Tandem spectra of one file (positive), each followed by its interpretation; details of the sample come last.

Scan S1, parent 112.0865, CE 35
[70.065] 100.00 (C4H8N+ loss of CH2N2)
Call: Composition C5H10N3+; not identified further. (p = 1.00). Retention time: 5.9 min.

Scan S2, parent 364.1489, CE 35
[68.049] 7.36 (C4H6N+)
[86.060] 31.57 (C4H8NO+)
[89.059] 6.51 (C4H9O2+)
[114.054] 68.85 (C5H8NO2+)
[120.080] 100.00 (C8H10N+)
[124.987] 6.41
[132.065] 7.03 (C5H10NO3+)
[142.049] 38.89 (C6H8NO3+)
[166.086] 29.49 (C9H12NO2+ loss of C8H10N2O4)
[171.076] 14.17 (C7H11N2O3+ loss of C10H11NO3)
[189.086] 5.94 (C7H13N2O4+ loss of C10H9NO2)
[199.071] 16.94 (C8H11N2O4+ loss of C9H11NO2)
[242.944] 6.06
[281.217] 6.12
[308.712] 6.82
[346.139] 23.47 (C17H20N3O5+ loss of H2O)
[357.880] 6.63
[364.146] 7.16 (C17H22N3O6+ (precursor))
Call: Ion C17H22N3O6+, likely [M+H]+ of C17H21N3O6; structure open. (p = 0.95). Retention time: 6.0 min.
Chance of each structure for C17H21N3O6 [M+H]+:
- O=CN1CC(O)CC1C(=O)NCC(=O)NC(Cc1ccccc1)C(=O)O (in silico), p=0.19
- not listed, p=0.81

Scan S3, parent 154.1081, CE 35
[69.044] 4.93 (C3H5N2+ loss of C3H7N3)
[70.065] 7.47 (C4H8N+ loss of C2H4N4)
[95.060] 11.02 (C5H7N2+ loss of CH5N3)
[110.071] 8.72 (C5H8N3+ loss of CH4N2)
[112.086] 28.34 (C5H10N3+ loss of CH2N2)
[126.054] 3.13
[137.082] 100.00 (C6H9N4+ loss of NH3)
[154.108] 85.79 (C6H12N5+ (precursor))
Call: Ion C6H12N5+, likely [M+H]+ of C6H11N5; structure open. (p = 0.99). Retention time: 6.0 min.

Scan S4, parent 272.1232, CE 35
[70.065] 41.53 (C4H8N+)
[98.060] 100.00 (C5H8NO+ loss of C6H10N2O4)
[126.054] 39.97 (C6H8NO2+ loss of C5H10N2O3)
[169.096] 24.98 (C8H13N2O2+ loss of C3H5NO3)
[197.091] 6.55 (C9H13N2O3+ loss of C2H5NO2)
[254.112] 5.23 (C11H16N3O4+ loss of H2O)
Call: Ion C11H18N3O5+, likely [M+H]+ of C11H17N3O5; structure open. Class: Carboxylic acids and derivatives. (p = 0.96). Retention time: 6.0 min.
Chance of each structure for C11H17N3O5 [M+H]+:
- CC(NC(=O)C1CCCN1C=O)C(=O)NCC(=O)O (in silico), p=0.21
- not listed, p=0.79

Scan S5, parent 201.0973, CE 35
[55.054] 17.65 (C4H7+ loss of C3H6N4O3)
[56.965] 9.13
[60.055] 10.93
[70.065] 63.09 (C4H8N+ loss of C3H5N3O3)
[71.049] 18.23 (C4H7O+ loss of C3H6N4O2)
[98.060] 21.06 (C5H8NO+ loss of C2H5N3O2)
[116.070] 13.53 (C5H10NO2+ loss of C2H3N3O)
[142.049] 43.14 (C6H8NO3+ loss of CH5N3)
[161.130] 10.35
[166.008] 8.58
[168.914] 9.56
[169.800] 9.58
[197.862] 10.62
[201.098] 100.00 (C7H13N4O3+ (precursor))
Call: Composition C7H13N4O3+; not identified further. (p = 0.99). Retention time: 6.1 min.

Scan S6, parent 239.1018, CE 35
[62.042] 4.48
[70.065] 25.29 (C4H8N+ loss of C7H7NO4)
[89.059] 32.76 (C4H9O2+ loss of C7H6N2O2)
[98.060] 100.00 (C5H8NO+ loss of C6H7NO3)
[126.054] 25.10 (C6H8NO2+ loss of C5H7NO2)
[129.011] 3.97
[133.086] 8.73
[151.938] 3.96
[216.789] 3.95
Call: Composition C11H15N2O4+; not identified further. Class: Carboxylic acids and derivatives. (p = 0.99). Retention time: 6.2 min.
Chance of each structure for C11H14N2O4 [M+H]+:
- 2-[[2-(2-oxopyrrolidin-1-yl)acetyl]amino]pent-4-ynoic acid, C#CCC(NC(=O)CN1CCCC1=O)C(=O)O, p=0.37
- C#CCN(CC(=O)O)C(=O)CN1CCCC1=O, p=0.13
- Dietziamide C, CC1NC(=O)C(CC2=C(O)C(C)NC2=O)=C1O, p=0.03
- not listed, p=0.47

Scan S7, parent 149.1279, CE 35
[56.049] 13.55 (C3H6N+ loss of C3H11NO2)
[58.065] 7.00 (C3H8N+ loss of C3H9NO2)
[70.065] 3.31
[71.073] 100.00
[72.080] 3.71
[88.075] 78.37 (C4H10NO+ loss of C2H7NO)
Call: Composition C6H17N2O2+; not identified further. (p = 0.99). Retention time: 6.2 min.

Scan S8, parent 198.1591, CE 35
[55.054] 2.47 (C4H7+ loss of C6H13N3O)
[60.044] 4.12 (C2H6NO+ loss of C8H14N2)
[61.048] 1.64
[70.065] 4.83 (C4H8N+ loss of C6H12N2O)
[72.044] 4.61 (C3H6NO+ loss of C7H14N2)
[72.080] 19.29 (C4H10N+ loss of C6H10N2O)
[81.079] 2.23
[85.076] 48.95 (C4H9N2+ loss of C6H11NO)
[91.054] 9.74 (C7H7+ loss of C3H13N3O)
[97.018] 1.71
[103.021] 1.82
[114.091] 28.74 (C6H12NO+ loss of C4H8N2)
[146.131] 1.77
[198.159] 100.00 (C10H20N3O+ (precursor))
Call: Composition C10H20N3O+; not identified further. (p = 0.99). Retention time: 6.2 min.

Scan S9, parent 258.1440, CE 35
[70.065] 100.00 (C4H8N+ loss of C7H12N2O4)
[141.101] 16.08 (C7H13N2O+ loss of C4H7NO3)
[169.097] 8.91 (C8H13N2O2+ loss of C3H7NO2)
Call: Ion C11H20N3O4+, likely [M+H]+ of C11H19N3O4; structure open. Class: Carboxylic acids and derivatives. (p = 1.00). Retention time: 6.2 min.
Chance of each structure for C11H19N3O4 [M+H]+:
- Pro-Ala-Ala, CC(NC(=O)C(C)NC(=O)C1CCCN1)C(=O)O, p=0.46
- not listed, p=0.54

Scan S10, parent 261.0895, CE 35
[86.060] 4.79 (C4H8NO+ loss of C6H9NO3S)
[141.065] 19.25 (C6H9N2O2+ loss of C4H8O2S)
[169.096] 5.58 (C8H13N2O2+ loss of C2H4O2S)
[197.091] 100.00 (C9H13N2O3+ loss of CH4OS)
[251.313] 3.86
[261.092] 3.93
Call: Ion C10H17N2O4S+, likely [M+H]+ of C10H16N2O4S; structure open. Class: Carboxylic acids and derivatives. (p = 0.99). Retention time: 6.3 min.

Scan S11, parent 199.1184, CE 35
[55.054] 18.31 (C4H7+ loss of C4H8N4O2)
[64.885] 6.78
[72.044] 11.61 (C3H6NO+ loss of C5H9N3O)
[74.096] 100.00 (C4H12N+ loss of C4H3N3O2)
[83.085] 7.50 (C6H11+ loss of C2H4N4O2)
[86.060] 89.55 (C4H8NO+ loss of C4H7N3O)
[100.075] 25.49 (C5H10NO+ loss of C3H5N3O)
[154.097] 24.23 (C7H12N3O+ loss of CH3NO)
[182.092] 36.04 (C8H12N3O2+ loss of NH3)
[191.044] 6.96
[199.118] 12.71 (C8H15N4O2+ (precursor))
Call: Composition C8H15N4O2+; not identified further. (p = 0.95). Retention time: 6.4 min.

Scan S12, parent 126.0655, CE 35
[53.038] 14.45 (C4H5+ loss of CH3N3O)
[54.033] 11.24 (C3H4N+ loss of C2H4N2O)
[55.018] 2.63 (C3H3O+ loss of C2H5N3)
[55.054] 3.02 (C4H7+ loss of CHN3O)
[56.049] 15.82 (C3H6N+ loss of C2H2N2O)
[56.964] 2.57
[57.033] 3.28 (C3H5O+ loss of C2H3N3)
[68.997] 2.86
[70.065] 5.22 (C4H8N+ loss of CN2O)
[71.012] 11.85
[80.049] 8.24
[81.033] 9.73
[81.044] 12.60 (C4H5N2+ loss of CH3NO)
[82.028] 4.16 (C4H4NO+ loss of CH4N2)
[83.060] 15.73 (C4H7N2+ loss of HNCO)
[84.959] 3.67
[99.126] 2.06
[108.044] 8.65
[108.055] 11.57 (C5H6N3+ loss of H2O)
[109.039] 29.84 (C5H5N2O+ loss of NH3)
[115.108] 1.99
[126.066] 100.00 (C5H8N3O+ (precursor))
Call: Ion C5H8N3O+, likely [M+H]+ of C5H7N3O; structure open. Class: Diazines. (p = 0.97). Retention time: 6.5 min.
Chance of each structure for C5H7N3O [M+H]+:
- 3-Methylcytosine, Cn1c(N)ccnc1=O, p=0.25
- not listed, p=0.75

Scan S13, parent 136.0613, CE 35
[65.016] 3.86
[67.029] 3.74 (C3H3N2+ loss of C2H3N3)
[94.040] 5.80 (C4H4N3+ loss of CH2N2)
[119.035] 23.77 (C5H3N4+ loss of NH3)
[136.061] 100.00 (C5H6N5+ (precursor))
Call: Composition C5H6N5+; not identified further. Class: Imidazopyrimidines. (p = 1.00). Retention time: 6.6 min.

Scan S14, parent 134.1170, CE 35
[58.065] 16.94 (C3H8N+ loss of C3H8O2)
[64.897] 3.67
[65.913] 3.68
[70.065] 3.18 (C4H8N+ loss of C2H8O2)
[72.080] 56.98 (C4H10N+ loss of C2H6O2)
[77.982] 3.33
[84.943] 2.90
[90.091] 30.03 (C4H12NO+ loss of C2H4O)
[91.025] 3.49
[102.091] 5.75 (C5H12NO+ loss of CH4O)
[134.117] 100.00 (C6H16NO2+ (precursor))
Call: Composition C6H16NO2+; not identified further. Class: Organonitrogen compounds. (p = 1.00). Retention time: 6.6 min.
Chance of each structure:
- bis(2-hydroxyethyl)-dimethylazanium, C[N+](C)(CCO)CCO as [M]+, p=0.46
- Ethyl diethanolamine, CCN(CCO)CCO as [M+H]+, p=0.03
- not listed, p=0.51

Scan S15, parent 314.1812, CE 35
[70.065] 51.71 (C4H8N+)
[81.031] 6.16
[86.885] 7.52
[98.060] 100.00 (C5H8NO+)
[119.887] 7.06
[125.061] 6.18
[126.054] 9.54 (C6H8NO2+ loss of C7H16N4O2)
[172.107] 23.69 (C7H14N3O2+ loss of C6H10N2O2)
[255.133] 7.95 (C12H19N2O4+ loss of CH5N3)
[279.229] 8.22
[280.127] 11.55
[297.155] 18.91 (C13H21N4O4+ loss of NH3)
[303.122] 7.35
[314.181] 99.41 (C13H24N5O4+ (precursor))
Call: Ion C13H24N5O4+, likely [M+H]+ of C13H23N5O4; structure open. Class: Carboxylic acids and derivatives. (p = 0.97). Retention time: 6.7 min.
Chance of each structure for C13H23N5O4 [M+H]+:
- COC(=O)C(CCCN=C(N)N)NC(=O)C1CCCN1C=O (in silico), p=0.15
- not listed, p=0.85

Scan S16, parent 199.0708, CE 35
[58.065] 4.14 (C3H8N+ loss of C5H3NO4)
[68.049] 27.56 (C4H6N+ loss of C4H5NO4)
[70.065] 3.72
[74.096] 22.42
[86.060] 9.86 (C4H8NO+ loss of C4H3NO3)
[100.075] 6.45 (C5H10NO+ loss of C3HNO3)
[114.054] 100.00 (C5H8NO2+ loss of C3H3NO2)
[142.049] 30.27 (C6H8NO3+ loss of C2H3NO)
Call: Composition C8H11N2O4+; not identified further. (p = 0.98). Retention time: 6.7 min.

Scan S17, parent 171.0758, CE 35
[55.054] 46.34 (C4H7+ loss of C3H4N2O3)
[58.065] 7.68 (C3H8N+ loss of C4H3NO3)
[68.049] 26.32 (C4H6N+ loss of C3H5NO3)
[70.065] 29.79 (C4H8N+ loss of C3H3NO3)
[72.044] 100.00 (C3H6NO+ loss of C4H5NO2)
[83.085] 17.75 (C6H11+ loss of CN2O3)
[86.060] 12.45 (C4H8NO+ loss of C3H3NO2)
[89.071] 46.58 (C3H9N2O+ loss of C4H2O2)
[114.054] 34.47 (C5H8NO2+ loss of C2H3NO)
Call: Composition C7H11N2O3+; not identified further. (p = 0.99). Retention time: 6.7 min.

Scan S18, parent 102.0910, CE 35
[58.065] 100.00 (C3H8N+ loss of C2H4O)
[59.073] 47.14
[74.096] 11.46 (C4H12N+ loss of CO)
[102.091] 71.73 (C5H12NO+ (precursor))
Call: Composition C5H12NO+; not identified further. Class: Organonitrogen compounds. (p = 0.97). Retention time: 6.7 min.

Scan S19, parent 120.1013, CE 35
[58.065] 22.20 (C3H8N+ loss of C2H6O2)
[59.073] 19.01
[60.080] 5.28 (C3H10N+ loss of C2H4O2)
[102.091] 100.00 (C5H12NO+ loss of H2O)
[120.101] 66.60 (C5H14NO2+ (precursor))
Call: Composition C5H14NO2+; not identified further. Class: Organonitrogen compounds. (p = 1.00). Retention time: 6.7 min.
Chance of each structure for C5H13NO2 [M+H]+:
- 1-hydroxy-2-(trimethylazaniumyl)ethanolate, C[N+](C)(C)CC([O-])O, p=0.47
- not listed, p=0.53

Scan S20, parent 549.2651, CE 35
[86.096] 4.25 (C5H12N+)
[89.059] 9.38 (C4H9O2+)
[133.085] 6.77 (C6H13O3+)
[136.075] 100.00 (C8H10NO+)
[177.102] 4.68 (C10H13N2O+)
[177.111] 3.07
[197.128] 6.85 (C10H17N2O2+)
[205.096] 5.04 (C11H13N2O2+)
[221.091] 4.83 (C11H13N2O3+)
[223.107] 21.20 (C11H15N2O3+)
[225.122] 6.86 (C11H17N2O3+)
[238.118] 12.77 (C11H16N3O3+)
[251.102] 6.14 (C12H15N2O4+)
[312.154] 8.50 (C14H22N3O5+)
[325.149] 3.59
[429.213] 12.13
[447.223] 12.32
[457.207] 15.71 (C23H29N4O6+ loss of C2H8N2O2)
[475.218] 9.00
[532.239] 9.87 (C25H34N5O8+ loss of NH3)
Call: Ion C25H37N6O8+, likely [M+H]+ of C25H36N6O8; structure open. Class: Polypeptides. (p = 0.91). Retention time: 6.8 min.

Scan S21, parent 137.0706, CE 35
[54.033] 2.22 (C3H4N+ loss of C4H5NO)
[65.038] 1.45 (C5H5+ loss of C2H4N2O)
[68.049] 1.73 (C4H6N+ loss of C3H3NO)
[69.044] 3.82 (C3H5N2+ loss of C4H4O)
[78.033] 0.73 (C5H4N+ loss of C2H5NO)
[80.049] 1.18 (C5H6N+ loss of C2H3NO)
[81.044] 13.09 (C4H5N2+ loss of C3H4O)
[82.065] 0.90 (C5H8N+ loss of C2HNO)
[92.049] 3.79 (C6H6N+ loss of CH3NO)
[94.065] 0.54 (C6H8N+ loss of HNCO)
[96.044] 2.30 (C5H6NO+ loss of C2H3N)
[108.044] 0.68 (C6H6NO+ loss of CH3N)
[109.039] 11.62 (C5H5N2O+ loss of C2H4)
[109.075] 5.75 (C6H9N2+ loss of CO)
[110.059] 2.69 (C6H8NO+ loss of HCN)
[119.060] 6.35 (C7H7N2+ loss of H2O)
[127.050] 1.06
[137.070] 100.00 (C7H9N2O+ (precursor))
Call: Composition C7H9N2O+; not identified further. (p = 1.00). Retention time: 6.8 min.

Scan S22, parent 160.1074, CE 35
[54.034] 3.53
[55.054] 62.74 (C4H7+ loss of C2H7N3O2)
[56.049] 16.32 (C3H6N+ loss of C3H8N2O2)
[59.049] 16.19 (C3H7O+ loss of C3H7N3O)
[60.055] 22.53
[82.065] 11.05 (C5H8N+ loss of CH6N2O2)
[83.049] 10.00 (C5H7O+ loss of CH7N3O)
[100.075] 71.39 (C5H10NO+ loss of CH4N2O)
[101.059] 70.51 (C5H9O2+ loss of CH5N3)
[118.086] 8.40 (C5H12NO2+ loss of CH2N2)
[125.070] 2.93 (C6H9N2O+ loss of H2O + NH3)
[143.080] 2.25 (C6H11N2O2+ loss of NH3)
[160.107] 100.00 (C6H14N3O2+ (precursor))
Call: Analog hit: 4-guanidinobutanoic acid | NC(N)=NCCCC(=O)O | [M+H]+ | delta +14.0157 | +CH2. Likely C6H13N3O2, observed as [M+H]+. The formula is firmer than the structure. Retention time: 6.8 min.

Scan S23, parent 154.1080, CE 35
[68.024] 11.44
[68.088] 3.45
[70.065] 77.69 (C4H8N+ loss of C2H4N4)
[79.110] 3.19
[85.050] 56.25
[109.050] 6.30 (C4H5N4+ loss of C2H7N)
[120.091] 3.65
[121.059] 3.30
[126.077] 28.12
[136.061] 10.24
[137.082] 4.78 (C6H9N4+ loss of NH3)
[154.108] 100.00 (C6H12N5+ (precursor))
Call: Ion C6H12N5+, likely [M+H]+ of C6H11N5; structure open. (p = 0.96). Retention time: 6.8 min.
Chance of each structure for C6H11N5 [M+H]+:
- 6-propyl-1,3,5-triazine-2,4-diamine, CCCc1nc(N)nc(N)n1, p=0.06
- 6-propan-2-yl-1,3,5-triazine-2,4-diamine, CC(C)c1nc(N)nc(N)n1, p=0.05
- not listed, p=0.89

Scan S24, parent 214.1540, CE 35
[70.065] 100.00 (C4H8N+ loss of C6H12N2O2)
[72.080] 5.35 (C4H10N+ loss of C6H10N2O2)
[169.133] 29.83 (C9H17N2O+ loss of CH3NO)
[197.128] 4.36 (C10H17N2O2+ loss of NH3)
[214.154] 4.11 (C10H20N3O2+ (precursor))
Call: Ion C10H20N3O2+, likely [M+H]+ of C10H19N3O2; structure open. Class: Carboxylic acids and derivatives. (p = 0.98). Retention time: 6.8 min.

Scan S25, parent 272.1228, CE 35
[70.065] 49.22 (C4H8N+)
[73.929] 12.49
[82.015] 14.38
[104.907] 12.24
[116.070] 100.00 (C5H10NO2+ loss of C6H8N2O3)
[139.049] 21.56 (C6H7N2O2+ loss of C5H11NO3)
[173.092] 35.96 (C7H13N2O3+ loss of C4H5NO2)
[225.232] 12.55
[229.785] 12.76
[247.822] 12.94
[254.113] 49.10 (C11H16N3O4+ loss of H2O)
Call: Ion C11H18N3O5+, likely [M+H]+ of C11H17N3O5; structure open. (p = 0.96). Retention time: 6.9 min.

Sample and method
Organism or sample type: Homo sapiens
Instrument: Obitrap ID-X Tribrid
Time: 2-10 days (fresh, pre-placement)
Method: HILIC, positive ESI, metabolomics
Clinical group: deceased body donor
Material: tibial bone
Decomposition stage: Fresh
Dataset: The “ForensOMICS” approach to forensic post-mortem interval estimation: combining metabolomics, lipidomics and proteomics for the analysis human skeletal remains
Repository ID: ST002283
